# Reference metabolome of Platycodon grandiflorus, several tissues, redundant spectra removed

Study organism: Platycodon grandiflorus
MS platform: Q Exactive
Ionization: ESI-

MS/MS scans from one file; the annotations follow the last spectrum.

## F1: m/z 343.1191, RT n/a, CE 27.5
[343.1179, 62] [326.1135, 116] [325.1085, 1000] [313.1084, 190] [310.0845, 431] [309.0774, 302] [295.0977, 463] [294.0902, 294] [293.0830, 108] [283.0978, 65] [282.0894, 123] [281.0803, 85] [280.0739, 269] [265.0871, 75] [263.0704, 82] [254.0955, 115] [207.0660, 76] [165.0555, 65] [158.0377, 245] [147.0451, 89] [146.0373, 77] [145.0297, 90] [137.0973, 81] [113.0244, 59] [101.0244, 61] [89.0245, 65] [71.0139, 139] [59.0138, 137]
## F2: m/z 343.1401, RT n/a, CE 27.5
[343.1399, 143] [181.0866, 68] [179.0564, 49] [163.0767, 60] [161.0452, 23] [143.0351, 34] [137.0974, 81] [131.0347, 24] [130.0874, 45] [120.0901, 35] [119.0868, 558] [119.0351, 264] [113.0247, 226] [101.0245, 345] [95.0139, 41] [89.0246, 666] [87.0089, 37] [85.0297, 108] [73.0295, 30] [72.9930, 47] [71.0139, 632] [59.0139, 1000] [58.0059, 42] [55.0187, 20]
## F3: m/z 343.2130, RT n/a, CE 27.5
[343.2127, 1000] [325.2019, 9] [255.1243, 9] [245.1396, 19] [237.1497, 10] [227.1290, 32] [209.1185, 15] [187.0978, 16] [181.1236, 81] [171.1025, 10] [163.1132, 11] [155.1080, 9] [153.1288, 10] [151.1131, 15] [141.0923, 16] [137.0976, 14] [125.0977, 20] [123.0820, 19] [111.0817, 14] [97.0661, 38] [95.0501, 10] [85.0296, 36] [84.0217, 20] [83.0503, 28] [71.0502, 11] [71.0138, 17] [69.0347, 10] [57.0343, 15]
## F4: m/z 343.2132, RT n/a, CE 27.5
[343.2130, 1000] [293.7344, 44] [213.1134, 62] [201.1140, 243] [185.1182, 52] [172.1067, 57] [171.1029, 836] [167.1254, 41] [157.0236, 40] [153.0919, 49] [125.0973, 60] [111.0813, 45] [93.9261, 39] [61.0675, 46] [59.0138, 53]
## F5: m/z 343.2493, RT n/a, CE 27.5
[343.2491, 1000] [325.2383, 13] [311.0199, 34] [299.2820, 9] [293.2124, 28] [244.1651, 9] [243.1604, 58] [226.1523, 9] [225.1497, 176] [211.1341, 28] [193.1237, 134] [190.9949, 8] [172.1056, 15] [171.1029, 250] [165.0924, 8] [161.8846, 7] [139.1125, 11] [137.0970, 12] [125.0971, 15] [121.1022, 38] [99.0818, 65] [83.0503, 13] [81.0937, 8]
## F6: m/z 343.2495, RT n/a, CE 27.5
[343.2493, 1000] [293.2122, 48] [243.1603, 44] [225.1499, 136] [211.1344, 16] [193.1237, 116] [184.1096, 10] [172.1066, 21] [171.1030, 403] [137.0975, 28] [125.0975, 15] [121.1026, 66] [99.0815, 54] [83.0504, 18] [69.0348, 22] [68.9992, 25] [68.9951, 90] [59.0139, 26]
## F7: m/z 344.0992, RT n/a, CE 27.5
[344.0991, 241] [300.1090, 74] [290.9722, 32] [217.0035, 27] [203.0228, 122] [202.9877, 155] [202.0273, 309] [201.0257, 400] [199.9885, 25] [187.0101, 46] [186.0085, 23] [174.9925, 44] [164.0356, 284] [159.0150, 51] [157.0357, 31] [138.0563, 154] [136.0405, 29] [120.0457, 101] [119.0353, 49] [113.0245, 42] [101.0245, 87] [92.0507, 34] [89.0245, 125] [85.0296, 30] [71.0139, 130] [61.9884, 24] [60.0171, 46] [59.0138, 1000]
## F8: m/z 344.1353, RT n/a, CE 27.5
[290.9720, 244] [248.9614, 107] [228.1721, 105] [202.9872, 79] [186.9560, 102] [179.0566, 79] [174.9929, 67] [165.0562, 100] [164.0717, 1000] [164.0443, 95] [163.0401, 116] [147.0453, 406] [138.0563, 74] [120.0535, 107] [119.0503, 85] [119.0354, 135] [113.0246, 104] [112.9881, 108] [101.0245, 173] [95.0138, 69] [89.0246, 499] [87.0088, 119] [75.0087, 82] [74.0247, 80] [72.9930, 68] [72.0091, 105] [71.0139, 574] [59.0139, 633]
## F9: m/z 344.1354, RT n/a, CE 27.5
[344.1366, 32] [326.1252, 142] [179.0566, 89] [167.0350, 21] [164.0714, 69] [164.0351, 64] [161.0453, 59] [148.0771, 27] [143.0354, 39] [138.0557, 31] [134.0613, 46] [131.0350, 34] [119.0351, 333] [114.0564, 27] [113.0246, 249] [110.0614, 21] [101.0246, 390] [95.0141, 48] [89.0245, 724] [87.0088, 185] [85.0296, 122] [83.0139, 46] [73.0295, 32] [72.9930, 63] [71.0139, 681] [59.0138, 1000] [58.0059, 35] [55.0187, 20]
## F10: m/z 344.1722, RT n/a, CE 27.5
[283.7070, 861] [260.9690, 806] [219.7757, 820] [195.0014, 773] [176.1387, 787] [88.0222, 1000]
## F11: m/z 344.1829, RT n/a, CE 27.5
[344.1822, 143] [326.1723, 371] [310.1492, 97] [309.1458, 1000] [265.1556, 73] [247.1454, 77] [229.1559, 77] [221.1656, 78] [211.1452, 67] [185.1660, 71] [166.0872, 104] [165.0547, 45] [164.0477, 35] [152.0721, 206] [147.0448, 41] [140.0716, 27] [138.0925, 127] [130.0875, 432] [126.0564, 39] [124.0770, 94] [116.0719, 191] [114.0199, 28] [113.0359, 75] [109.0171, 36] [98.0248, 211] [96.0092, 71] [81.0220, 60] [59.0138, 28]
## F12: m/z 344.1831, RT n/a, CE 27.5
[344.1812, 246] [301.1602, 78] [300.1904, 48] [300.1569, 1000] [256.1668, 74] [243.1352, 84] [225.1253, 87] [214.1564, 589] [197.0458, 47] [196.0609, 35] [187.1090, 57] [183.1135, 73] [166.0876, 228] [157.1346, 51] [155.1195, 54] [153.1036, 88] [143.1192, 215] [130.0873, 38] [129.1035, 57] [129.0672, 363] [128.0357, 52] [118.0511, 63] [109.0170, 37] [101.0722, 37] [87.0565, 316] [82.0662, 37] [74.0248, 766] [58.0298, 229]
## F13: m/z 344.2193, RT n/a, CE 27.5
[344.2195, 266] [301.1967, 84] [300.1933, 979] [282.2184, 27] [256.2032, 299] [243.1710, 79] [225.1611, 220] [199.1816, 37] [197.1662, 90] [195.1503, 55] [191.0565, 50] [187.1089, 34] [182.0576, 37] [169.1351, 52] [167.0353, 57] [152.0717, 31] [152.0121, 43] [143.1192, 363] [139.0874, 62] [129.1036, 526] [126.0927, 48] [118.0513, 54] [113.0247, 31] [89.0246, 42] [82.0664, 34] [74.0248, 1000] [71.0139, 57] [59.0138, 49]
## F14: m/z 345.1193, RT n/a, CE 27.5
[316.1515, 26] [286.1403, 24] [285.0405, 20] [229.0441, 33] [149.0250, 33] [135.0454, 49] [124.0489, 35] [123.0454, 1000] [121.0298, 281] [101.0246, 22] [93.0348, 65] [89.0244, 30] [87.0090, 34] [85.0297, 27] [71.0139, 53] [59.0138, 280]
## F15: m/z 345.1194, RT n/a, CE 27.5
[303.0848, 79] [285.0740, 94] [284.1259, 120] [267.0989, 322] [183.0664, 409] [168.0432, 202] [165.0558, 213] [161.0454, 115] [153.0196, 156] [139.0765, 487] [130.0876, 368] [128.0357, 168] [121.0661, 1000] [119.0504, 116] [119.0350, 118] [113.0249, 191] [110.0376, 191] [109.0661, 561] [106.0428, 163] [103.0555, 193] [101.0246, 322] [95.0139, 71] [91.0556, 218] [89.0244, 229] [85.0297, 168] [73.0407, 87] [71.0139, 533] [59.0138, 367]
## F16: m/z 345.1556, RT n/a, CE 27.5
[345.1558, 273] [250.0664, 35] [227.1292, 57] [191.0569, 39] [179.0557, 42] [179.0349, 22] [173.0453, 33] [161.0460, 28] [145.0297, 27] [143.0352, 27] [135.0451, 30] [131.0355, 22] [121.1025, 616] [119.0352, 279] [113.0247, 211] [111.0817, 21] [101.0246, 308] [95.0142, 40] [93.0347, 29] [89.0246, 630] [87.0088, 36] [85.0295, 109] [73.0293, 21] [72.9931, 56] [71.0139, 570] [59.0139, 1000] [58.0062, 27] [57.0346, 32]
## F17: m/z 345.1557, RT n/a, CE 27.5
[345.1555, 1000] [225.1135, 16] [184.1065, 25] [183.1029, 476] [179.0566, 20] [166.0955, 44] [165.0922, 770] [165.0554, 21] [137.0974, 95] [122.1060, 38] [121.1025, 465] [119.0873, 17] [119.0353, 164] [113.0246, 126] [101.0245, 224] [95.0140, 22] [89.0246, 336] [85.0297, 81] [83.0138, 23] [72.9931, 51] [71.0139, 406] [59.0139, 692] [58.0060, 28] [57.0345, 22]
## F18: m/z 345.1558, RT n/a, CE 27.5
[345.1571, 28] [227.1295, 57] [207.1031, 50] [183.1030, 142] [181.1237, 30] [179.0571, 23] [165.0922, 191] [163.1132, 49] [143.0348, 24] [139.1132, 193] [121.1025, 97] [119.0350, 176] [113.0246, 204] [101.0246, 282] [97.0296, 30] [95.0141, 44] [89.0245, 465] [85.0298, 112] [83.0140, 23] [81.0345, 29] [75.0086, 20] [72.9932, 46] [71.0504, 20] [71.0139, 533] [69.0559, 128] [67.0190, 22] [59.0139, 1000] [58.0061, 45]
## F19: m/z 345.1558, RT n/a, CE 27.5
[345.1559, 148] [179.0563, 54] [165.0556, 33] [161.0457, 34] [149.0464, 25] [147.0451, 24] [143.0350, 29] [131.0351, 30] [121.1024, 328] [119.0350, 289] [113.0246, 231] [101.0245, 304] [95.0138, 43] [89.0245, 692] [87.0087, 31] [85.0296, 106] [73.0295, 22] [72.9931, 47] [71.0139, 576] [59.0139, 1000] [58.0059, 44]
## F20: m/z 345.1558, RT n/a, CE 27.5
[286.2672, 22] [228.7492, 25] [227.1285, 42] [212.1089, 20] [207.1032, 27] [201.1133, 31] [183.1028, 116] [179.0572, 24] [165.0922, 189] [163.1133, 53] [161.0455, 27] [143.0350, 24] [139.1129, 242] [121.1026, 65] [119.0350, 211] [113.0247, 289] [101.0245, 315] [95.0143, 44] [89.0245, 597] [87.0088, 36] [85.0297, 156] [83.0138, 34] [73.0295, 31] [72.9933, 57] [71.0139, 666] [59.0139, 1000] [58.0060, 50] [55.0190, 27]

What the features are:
F1 (343.1191): Likely formula C19H20O6 ([M-H]-, ion C19H19O6-).
Candidates for C19H20O6 [M-H]-, with the chance of each: 13% COc1cc(C2Oc3c(O)cc(C=CCO)cc3C2CO)ccc1O; 4% Chushizisin f, COc1cc(C(=O)CCO)cc2c1OC(c1ccc(O)cc1)C2CO; 83% none of these
Fragment ions: 59.0138 C2H3O2-; 71.0139 C3H3O2-; 89.0245 C3H5O3-; 101.0244 C4H5O3-; 113.0244 C5H5O3-; 137.0973 C9H13O-; 145.0297 C9H5O2- loss of C10H14O4; 147.0451 C9H7O2- loss of C10H12O4; 158.0377 C10H6O2-•; 165.0555 C9H9O3- loss of C10H10O3; 207.0660 C11H11O4- loss of C8H8O2; 254.0955 C16H14O3-•; 265.0871 C17H13O3- loss of C2H6O3; 280.0739 C17H12O4-•; 283.0978 C17H15O4- loss of C2H4O2; 293.0830 C18H13O4- loss of CH6O2; 294.0902 C18H14O4-•; 295.0977 C18H15O4- loss of CH4O2; 309.0774 C18H13O5- loss of CH6O; 310.0845 C18H14O5-•; 313.1084 C18H17O5- loss of CH2O; 325.1085 C19H17O5- loss of H2O; 343.1179 precursor
F2 (343.1401): Likely formula C16H24O8 ([M-H]-, ion C16H23O8-). Estimated probability 0.97.
Fragment ions: 59.0139 C2H3O2-; 71.0139 C3H3O2-; 72.9930 C2HO3-; 85.0297 C4H5O2-; 89.0246 C3H5O3-; 95.0139 C5H3O2-; 101.0245 C4H5O3-; 113.0247 C5H5O3-; 119.0351 C4H7O4-; 119.0868 C9H11-; 137.0974 C9H13O-; 163.0767 C10H11O2- loss of C6H12O6; 179.0564 C6H11O6- loss of C10H12O2; 181.0866 C10H13O3- loss of C6H10O5; 343.1399 precursor
F3 (343.2130): Likely formula C18H32O6 ([M-H]-, ion C18H31O6-).
Fragment ions: 57.0343 C3H5O-; 69.0347 C4H5O-; 71.0138 C3H3O2-; 71.0502 C4H7O-; 83.0503 C5H7O-; 85.0296 C4H5O2-; 95.0501 C6H7O-; 97.0661 C6H9O-; 111.0817 C7H11O-; 123.0820 C8H11O-; 125.0977 C8H13O-; 137.0976 C9H13O-; 141.0923 C8H13O2-; 151.1131 C10H15O- loss of C8H16O5; 153.1288 C10H17O- loss of C8H14O5; 155.1080 C9H15O2- loss of C9H16O4; 163.1132 C11H15O- loss of C7H16O5; 171.1025 C9H15O3- loss of C9H16O3; 181.1236 C11H17O2- loss of C7H14O4; 187.0978 C9H15O4- loss of C9H16O2; 209.1185 C12H17O3- loss of C6H14O3; 227.1290 C12H19O4- loss of C6H12O2; 237.1497 C14H21O3- loss of C4H10O3; 245.1396 C12H21O5- loss of C6H10O; 255.1243 C13H19O5- loss of C5H12O; 325.2019 C18H29O5- loss of H2O; 343.2127 precursor
F4 (343.2132): The ion is C18H31O6-.
Fragment ions: 59.0138 C2H3O2-; 111.0813 C7H11O-; 125.0973 C8H13O-; 153.0919 C9H13O2- loss of C9H18O4; 171.1029 C9H15O3- loss of C9H16O3; 185.1182 C10H17O3- loss of C8H14O3; 201.1140 C10H17O4- loss of C8H14O2; 213.1134 C11H17O4- loss of C7H14O2; 343.2130 precursor
F5 (343.2493): Likely formula C19H36O5 ([M-H]-, ion C19H35O5-).
Candidates for C19H36O5 [M-H]-, with the chance of each: 30% 9,13-dihydroxy-12-methoxyoctadec-10-enoic acid, CCCCCC(O)C(C=CC(O)CCCCCCCC(=O)O)OC; 5% 9,13-dihydroxy-10-methoxyoctadec-11-enoic acid, CCCCCC(O)C=CC(OC)C(O)CCCCCCCC(=O)O; 4% 12,13-dihydroxy-11-methoxy-9-octadecenoic acid, CCCCCC(O)C(O)C(C=CCCCCCCCC(=O)O)OC; 61% none of these
Fragment ions: 83.0503 C5H7O-; 99.0818 C6H11O-; 121.1022 C9H13-; 125.0971 C8H13O-; 137.0970 C9H13O-; 139.1125 C9H15O-; 171.1029 C9H15O3- loss of C10H20O2; 211.1341 C12H19O3- loss of C7H16O2; 225.1497 C13H21O3- loss of C6H14O2; 243.1604 C13H23O4- loss of C6H12O; 293.2124 C18H29O3- loss of CH6O2; 325.2383 C19H33O4- loss of H2O; 343.2491 precursor
F6 (343.2495): Likely formula C19H36O5 ([M-H]-, ion C19H35O5-).
Candidates for C19H36O5 [M-H]-, with the chance of each: 30% 9,13-dihydroxy-12-methoxyoctadec-10-enoic acid, CCCCCC(O)C(C=CC(O)CCCCCCCC(=O)O)OC; 5% 9,13-dihydroxy-10-methoxyoctadec-11-enoic acid, CCCCCC(O)C=CC(OC)C(O)CCCCCCCC(=O)O; 4% 12,13-dihydroxy-11-methoxy-9-octadecenoic acid, CCCCCC(O)C(O)C(C=CCCCCCCCC(=O)O)OC; 61% none of these
Fragment ions: 59.0139 C2H3O2-; 68.9992 C3HO2-; 69.0348 C4H5O-; 83.0504 C5H7O-; 99.0815 C6H11O-; 121.1026 C9H13-; 137.0975 C9H13O-; 171.1030 C9H15O3- loss of C10H20O2; 225.1499 C13H21O3- loss of C6H14O2; 243.1603 C13H23O4- loss of C6H12O; 293.2122 C18H29O3- loss of CH6O2; 343.2493 precursor
F7 (344.0992): Likely formula C14H19NO9 ([M-H]-, ion C14H18NO9-).
Candidates for C14H19NO9 [M-H]-, with the chance of each: 12% Cc1ncc(COC2OC(CO)C(O)C(O)C2O)c(C(=O)O)c1O (in silico); 88% none of these
Fragment ions: 59.0138 C2H3O2-; 71.0139 C3H3O2-; 89.0245 C3H5O3-; 101.0245 C4H5O3-; 113.0245 C5H5O3-; 119.0353 C4H7O4-; 120.0457 C7H6NO-; 138.0563 C7H8NO2-; 159.0150 C2H7O8- loss of C12H11NO; 164.0356 C8H6NO3- loss of C6H12O6; 187.0101 C3H7O9- loss of C11H11N; 201.0257 C4H9O9- loss of C10H9N; 202.0273 C11H6O4-•; 300.1090 C13H18NO7- loss of CO2; 344.0991 precursor
F8 (344.1353): The ion is C15H22NO8-. Estimated probability 0.97.
Candidates for C15H23NO8 [M-H]-, with the chance of each: 34% NC(Cc1ccccc1)C(=O)OC(O)C(O)C(O)C(O)C(O)CO; 8% O=C(O)C(Cc1ccccc1)NC(O)C(O)C(O)C(O)C(O)CO; 58% none of these
Fragment ions: 59.0139 C2H3O2-; 71.0139 C3H3O2-; 72.0091 C2H2NO2-; 72.9930 C2HO3-; 74.0247 C2H4NO2-; 75.0087 C2H3O3-; 87.0088 C3H3O3-; 89.0246 C3H5O3-; 95.0138 C5H3O2-; 101.0245 C4H5O3-; 112.9881 C4HO4-; 113.0246 C5H5O3-; 119.0354 C4H7O4-; 119.0503 C8H7O-; 138.0563 C7H8NO2-; 147.0453 C9H7O2- loss of C6H15NO6; 163.0401 C9H7O3- loss of C6H15NO5; 164.0717 C9H10NO2- loss of C6H12O6; 165.0562 C9H9O3- loss of C6H13NO5; 179.0566 C6H11O6- loss of C9H11NO2
F9 (344.1354): Likely formula C15H23NO8 ([M-H]-, ion C15H22NO8-).
Fragment ions: 59.0138 C2H3O2-; 71.0139 C3H3O2-; 72.9930 C2HO3-; 83.0139 C4H3O2-; 85.0296 C4H5O2-; 87.0088 C3H3O3-; 89.0245 C3H5O3-; 95.0141 C5H3O2-; 101.0246 C4H5O3-; 113.0246 C5H5O3-; 119.0351 C4H7O4-; 134.0613 C8H8NO-; 161.0453 C6H9O5- loss of C9H13NO3; 164.0351 C8H6NO3- loss of C7H16O5; 164.0714 C9H10NO2- loss of C6H12O6; 179.0566 C6H11O6- loss of C9H11NO2; 326.1252 C15H20NO7- loss of H2O; 344.1366 precursor
F10 (344.1722): Unknown.
F11 (344.1829): Likely formula C15H27N3O6 ([M-H]-, ion C15H26N3O6-).
Candidates for C15H27N3O6 [M-H]-, with the chance of each: 8% Asp-Leu-Val, CC(C)CC(NC(=O)C(N)CC(=O)O)C(=O)NC(C(=O)O)C(C)C; 7% Asp-Val-Ile, CCC(C)C(NC(=O)C(NC(=O)C(N)CC(=O)O)C(C)C)C(=O)O; 6% Asp-Val-Leu, CC(C)CC(NC(=O)C(NC(=O)C(N)CC(=O)O)C(C)C)C(=O)O; 4% Asp-Ile-Val, CCC(C)C(NC(=O)C(N)CC(=O)O)C(=O)NC(C(=O)O)C(C)C; 75% none of these
Fragment ions: 96.0092 C4H2NO2-; 98.0248 C4H4NO2-; 113.0359 C4H5N2O2-; 116.0719 C5H10NO2-; 124.0770 C7H10NO-; 130.0875 C6H12NO2-; 138.0925 C8H12NO-; 147.0448 C9H7O2- loss of C6H19N3O4; 152.0721 C8H10NO2- loss of C7H16N2O4; 166.0872 C9H12NO2- loss of C6H14N2O4; 185.1660 C10H21N2O- loss of C5H5NO5; 211.1452 C11H19N2O2- loss of C4H7NO4; 221.1656 C13H21N2O- loss of C2H5NO5; 229.1559 C11H21N2O3- loss of C4H5NO3; 247.1454 C14H19N2O2- loss of CH7NO4; 265.1556 C14H21N2O3- loss of CH5NO3; 309.1458 C15H21N2O5- loss of H2O + NH3; 326.1723 C15H24N3O5- loss of H2O; 344.1822 precursor
F12 (344.1831): Likely formula C15H27N3O6 ([M-H]-, ion C15H26N3O6-). Estimated probability 1.00.
Candidates for C15H27N3O6 [M-H]-, with the chance of each: 13% CC(=O)NC(C)C(=O)NC(CC(C)C)C(=O)NC(C(=O)O)C(C)O (in silico); 6% CCC(C)C(NC(=O)C(C)NC(C)=O)C(=O)NC(C(=O)O)C(C)O (in silico); 81% none of these
Fragment ions: 58.0298 C2H4NO-; 74.0248 C2H4NO2-; 87.0565 C3H7N2O-; 118.0511 C4H8NO3-; 128.0357 C5H6NO3-; 129.0672 C5H9N2O2-; 129.1035 C6H13N2O-; 143.1192 C7H15N2O-; 153.1036 C8H13N2O- loss of C7H13NO5; 155.1195 C8H15N2O- loss of C7H11NO5; 157.1346 C8H17N2O- loss of C7H9NO5; 166.0876 C9H12NO2- loss of C6H14N2O4; 183.1135 C9H15N2O2- loss of C6H11NO4; 187.1090 C8H15N2O3- loss of C7H11NO3; 197.0458 C9H9O5- loss of C6H17N3O; 214.1564 C10H20N3O2- loss of C5H6O4; 225.1253 C11H17N2O3- loss of C4H9NO3; 243.1352 C11H19N2O4- loss of C4H7NO2; 256.1668 C12H22N3O3- loss of C3H4O3; 300.1569 C13H22N3O5- loss of C2H4O; 344.1812 precursor
F13 (344.2193): Likely formula C16H31N3O5 ([M-H]-, ion C16H30N3O5-).
Fragment ions: 59.0138 C2H3O2-; 71.0139 C3H3O2-; 74.0248 C2H4NO2-; 89.0246 C3H5O3-; 118.0513 C4H8NO3-; 126.0927 C7H12NO-; 129.1036 C6H13N2O-; 139.0874 C7H11N2O-; 143.1192 C7H15N2O-; 167.0353 C8H7O4- loss of C8H23N3O; 169.1351 C9H17N2O- loss of C7H13NO4; 195.1503 C11H19N2O- loss of C5H11NO4; 197.1662 C11H21N2O- loss of C5H9NO4; 225.1611 C12H21N2O2- loss of C4H9NO3; 256.2032 C13H26N3O2- loss of C3H4O3; 300.1933 C14H26N3O4- loss of C2H4O; 344.2195 precursor
F14 (345.1193): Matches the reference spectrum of Salicin. Formula C13H18O7, ion [M+CH3COO]-, structure OCc1ccccc1OC1OC(CO)C(O)C(O)C1O. A positional isomer or stereoisomer could give the same spectrum.
Fragment ions: 59.0138 C2H3O2-; 93.0348 C6H5O-; 121.0298 C7H5O2-; 123.0454 C7H7O2-
F15 (345.1194): The ion is C15H21O9-.
Fragment ions: 59.0138 C2H3O2-; 71.0139 C3H3O2-; 85.0297 C4H5O2-; 89.0244 C3H5O3-; 91.0556 C7H7-; 95.0139 C5H3O2-; 101.0246 C4H5O3-; 103.0555 C8H7-; 106.0428 C7H6O-•; 109.0661 C7H9O-; 110.0376 C6H6O2-•; 113.0249 C5H5O3-; 119.0350 C4H7O4-; 119.0504 C8H7O-; 121.0661 C8H9O-; 139.0765 C8H11O2-; 153.0196 C7H5O4- loss of C8H16O5; 161.0454 C6H9O5- loss of C9H12O4; 165.0558 C9H9O3- loss of C6H12O6; 168.0432 C8H8O4-•; 183.0664 C9H11O4- loss of C6H10O5
F16 (345.1556): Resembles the [M-H]- spectrum of 12:4+3O fatty acyl hexoside (O=C(O)CC1CCC(=O)C1CC=CCCOC1OC(CO)C(O)C(O)C1O, m/z 387.1661); the precursor differs by -C2H2O. Likely C16H26O8, observed as [M-H]-. The link is tentative.
Fragment ions: 57.0346 C3H5O-; 59.0139 C2H3O2-; 71.0139 C3H3O2-; 73.0293 C3H5O2-; 85.0295 C4H5O2-; 89.0246 C3H5O3-; 95.0142 C5H3O2-; 101.0246 C4H5O3-; 113.0247 C5H5O3-; 119.0352 C4H7O4-; 121.1025 C9H13-; 345.1558 precursor
F17 (345.1557): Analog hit: Hydroxytyrosol 1-O-glucoside | OCC1OC(OCCc2ccc(O)c(O)c2)C(O)C(O)C1O | [M-H]- | delta +30.0470 | +C2H6. Likely C16H26O8, observed as [M-H]-. Treat the relationship as a lead only.
Fragment ions: 57.0345 C3H5O-; 59.0139 C2H3O2-; 71.0139 C3H3O2-; 72.9931 C2HO3-; 83.0138 C4H3O2-; 85.0297 C4H5O2-; 89.0246 C3H5O3-; 95.0140 C5H3O2-; 101.0245 C4H5O3-; 113.0246 C5H5O3-; 119.0353 C4H7O4-; 165.0922 C10H13O2- loss of C6H12O6; 179.0566 C6H11O6- loss of C10H14O2; 183.1029 C10H15O3- loss of C6H10O5; 345.1555 precursor
F18 (345.1558): Likely formula C16H26O8 ([M-H]-, ion C16H25O8-). Estimated probability 0.97.
Fragment ions: 59.0139 C2H3O2-; 71.0139 C3H3O2-; 72.9932 C2HO3-; 85.0298 C4H5O2-; 89.0245 C3H5O3-; 95.0141 C5H3O2-; 101.0246 C4H5O3-; 113.0246 C5H5O3-; 119.0350 C4H7O4-; 121.1025 C9H13-; 139.1132 C9H15O-; 163.1132 C11H15O- loss of C5H10O7; 165.0922 C10H13O2- loss of C6H12O6; 183.1030 C10H15O3- loss of C6H10O5; 207.1031 C12H15O3- loss of C4H10O5; 227.1295 C12H19O4- loss of C4H6O4; 345.1571 precursor
F19 (345.1558): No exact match. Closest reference: 2-(6-hydroxy-2,6-dimethylocta-2,7-dienoxy)-6-(hydroxymethyl)oxane-3,4,5-triol, C=CC(C)(O)CCC=C(C)COC1OC(CO)C(O)C(O)C1O ([M-H]- 331.1762), shifted by +13.9793 (+O -H2). Ion C16H25O8-, neutral C16H26O8. Probably CH2 oxidized to a carbonyl; the site is not known. The link is tentative.
Fragment ions: 59.0139 C2H3O2-; 71.0139 C3H3O2-; 72.9931 C2HO3-; 73.0295 C3H5O2-; 85.0296 C4H5O2-; 87.0087 C3H3O3-; 89.0245 C3H5O3-; 95.0138 C5H3O2-; 101.0245 C4H5O3-; 113.0246 C5H5O3-; 119.0350 C4H7O4-; 131.0351 C5H7O4-; 161.0457 C6H9O5- loss of C10H16O3; 345.1559 precursor
F20 (345.1558): Likely formula C16H26O8 ([M-H]-, ion C16H25O8-).
Fragment ions: 59.0139 C2H3O2-; 71.0139 C3H3O2-; 72.9933 C2HO3-; 85.0297 C4H5O2-; 89.0245 C3H5O3-; 95.0143 C5H3O2-; 101.0245 C4H5O3-; 113.0247 C5H5O3-; 119.0350 C4H7O4-; 121.1026 C9H13-; 139.1129 C9H15O-; 163.1133 C11H15O- loss of C5H10O7; 165.0922 C10H13O2- loss of C6H12O6; 183.1028 C10H15O3- loss of C6H10O5; 227.1285 C12H19O4- loss of C4H6O4
